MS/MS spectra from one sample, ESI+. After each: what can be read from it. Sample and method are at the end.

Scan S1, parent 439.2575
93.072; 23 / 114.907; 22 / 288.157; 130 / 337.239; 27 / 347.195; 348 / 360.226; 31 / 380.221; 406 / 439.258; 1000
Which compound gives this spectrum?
No annotation. It comes off at 239 s.

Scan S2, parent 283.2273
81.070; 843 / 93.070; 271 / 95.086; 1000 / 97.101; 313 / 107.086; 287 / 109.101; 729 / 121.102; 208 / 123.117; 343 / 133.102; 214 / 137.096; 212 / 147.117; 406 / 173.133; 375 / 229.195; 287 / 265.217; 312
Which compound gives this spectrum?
Ion formula C17H31O3+; adduct and structure open. Estimated probability 0.99. It comes off at 243 s.
Fragment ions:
265.217 = C17H29O2+ loss of H2O
229.195 = C17H25+ loss of 3 H2O
147.117 = C11H15+
137.096 = C9H13O+
133.102 = C10H13+
123.117 = C9H15+
121.102 = C9H13+
109.101 = C8H13+
107.086 = C8H11+
97.101 = C7H13+
95.086 = C7H11+
93.070 = C7H9+
81.070 = C6H9+

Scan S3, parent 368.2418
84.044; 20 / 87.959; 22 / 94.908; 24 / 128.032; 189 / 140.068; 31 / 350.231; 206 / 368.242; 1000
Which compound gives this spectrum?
Likely formula C18H35NO5 ([M+Na]+, ion C18H35NNaO5+). Estimated probability 0.97. It comes off at 249 s.
Fragment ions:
368.242 = C18H35NNaO5+ (precursor)
350.231 = C18H33NNaO4+ loss of H2O
140.068 = C5H11NNaO2+
128.032 = C3H7NNaO3+
84.044 = C4H6NO+

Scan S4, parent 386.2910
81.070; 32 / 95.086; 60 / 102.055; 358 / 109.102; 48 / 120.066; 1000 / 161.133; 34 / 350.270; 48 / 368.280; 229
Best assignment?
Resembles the [M+H]+ spectrum of FA 18:1 amide of threonine (m/z 384.3108); the precursor differs by +O -CH2. That gives C21H39NO5 ([M+H]+). It comes off at 273 s.
Fragment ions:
368.280 = C21H38NO4+ loss of H2O
350.270 = C21H36NO3+ loss of 2 H2O
120.066 = C4H10NO3+
109.102 = C8H13+
102.055 = C4H8NO2+
95.086 = C7H11+
81.070 = C6H9+

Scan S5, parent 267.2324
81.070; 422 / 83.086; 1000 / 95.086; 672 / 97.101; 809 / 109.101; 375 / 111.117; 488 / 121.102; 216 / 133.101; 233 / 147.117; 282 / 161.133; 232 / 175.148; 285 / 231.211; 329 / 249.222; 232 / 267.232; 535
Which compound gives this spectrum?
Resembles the [M+H]+ spectrum of Lactobacillic acid (CCCCCCC1CC1CCCCCCCCCC(=O)O, m/z 297.2788); the precursor differs by -C2H6. So [M+H]+ of C17H30O2. The scaffold is a hypothesis. It comes off at 276 s.
Fragment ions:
267.232 = C17H31O2+ (precursor)
249.222 = C17H29O+ loss of H2O
231.211 = C17H27+ loss of 2 H2O
133.101 = C10H13+
121.102 = C9H13+
111.117 = C8H15+
109.101 = C8H13+
97.101 = C7H13+
95.086 = C7H11+
83.086 = C6H11+
81.070 = C6H9+

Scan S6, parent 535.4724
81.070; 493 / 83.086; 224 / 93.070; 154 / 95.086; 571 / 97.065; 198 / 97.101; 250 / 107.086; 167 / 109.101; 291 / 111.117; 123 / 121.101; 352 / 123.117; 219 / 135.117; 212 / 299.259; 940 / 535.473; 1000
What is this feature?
Ion formula C34H63O4+; adduct and structure open. Estimated probability 0.99. It comes off at 330 s.
Fragment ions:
535.473 = C34H63O4+ (precursor)
299.259 = C18H35O3+
135.117 = C10H15+
123.117 = C9H15+
121.101 = C9H13+
111.117 = C8H15+
109.101 = C8H13+
107.086 = C8H11+
97.101 = C7H13+
97.065 = C6H9O+
95.086 = C7H11+
93.070 = C7H9+
83.086 = C6H11+
81.070 = C6H9+

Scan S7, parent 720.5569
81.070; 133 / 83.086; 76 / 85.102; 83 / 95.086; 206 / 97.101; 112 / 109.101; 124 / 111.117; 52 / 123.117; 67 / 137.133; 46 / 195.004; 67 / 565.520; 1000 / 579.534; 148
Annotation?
Ion formula C39H79NO8P+; adduct and structure open. Estimated probability 1.00. It comes off at 340 s.
Fragment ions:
579.534 = C37H71O4+
565.520 = C36H69O4+
137.133 = C10H17+
123.117 = C9H15+
111.117 = C8H15+
109.101 = C8H13+
97.101 = C7H13+
95.086 = C7H11+
85.102 = C6H13+
83.086 = C6H11+
81.070 = C6H9+

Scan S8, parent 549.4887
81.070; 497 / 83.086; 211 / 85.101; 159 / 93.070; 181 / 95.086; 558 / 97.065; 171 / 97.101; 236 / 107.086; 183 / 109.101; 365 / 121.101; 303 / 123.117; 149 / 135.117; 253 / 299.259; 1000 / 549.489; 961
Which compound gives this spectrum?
Ion formula C35H65O4+; adduct and structure open. Likely class: Glycerolipids. Estimated probability 1.00. It comes off at 356 s.
Fragment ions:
549.489 = C35H65O4+ (precursor)
299.259 = C18H35O3+
135.117 = C10H15+
123.117 = C9H15+
121.101 = C9H13+
109.101 = C8H13+
107.086 = C8H11+
97.101 = C7H13+
97.065 = C6H9O+
95.086 = C7H11+
93.070 = C7H9+
85.101 = C6H13+
83.086 = C6H11+
81.070 = C6H9+

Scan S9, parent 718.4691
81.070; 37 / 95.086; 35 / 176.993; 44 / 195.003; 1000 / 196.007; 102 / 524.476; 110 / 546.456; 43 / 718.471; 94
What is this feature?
Not annotated. It comes off at 359 s.

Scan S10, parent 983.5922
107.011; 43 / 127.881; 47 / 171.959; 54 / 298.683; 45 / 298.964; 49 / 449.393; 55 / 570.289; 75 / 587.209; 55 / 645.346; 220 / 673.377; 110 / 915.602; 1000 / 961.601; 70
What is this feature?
Unknown. It comes off at 418 s.

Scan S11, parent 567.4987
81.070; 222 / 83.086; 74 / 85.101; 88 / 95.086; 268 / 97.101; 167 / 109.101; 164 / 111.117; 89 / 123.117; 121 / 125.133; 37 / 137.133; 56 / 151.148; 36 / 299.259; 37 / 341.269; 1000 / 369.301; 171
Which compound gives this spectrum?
Formula only (level 4): ion C35H67O5+; adduct uncertain. It comes off at 436 s.
Fragment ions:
369.301 = C22H41O4+
341.269 = C20H37O4+
137.133 = C10H17+
123.117 = C9H15+
111.117 = C8H15+
109.101 = C8H13+
97.101 = C7H13+
95.086 = C7H11+
85.101 = C6H13+
83.086 = C6H11+
81.070 = C6H9+

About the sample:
Sample origin: Bacillus subtilis
Acquired on: Q Exactive
Preparation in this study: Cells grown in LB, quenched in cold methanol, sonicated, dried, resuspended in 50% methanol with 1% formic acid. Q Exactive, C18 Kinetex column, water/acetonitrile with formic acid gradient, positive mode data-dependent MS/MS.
Data set: Bacillus-Fungus interaction IV
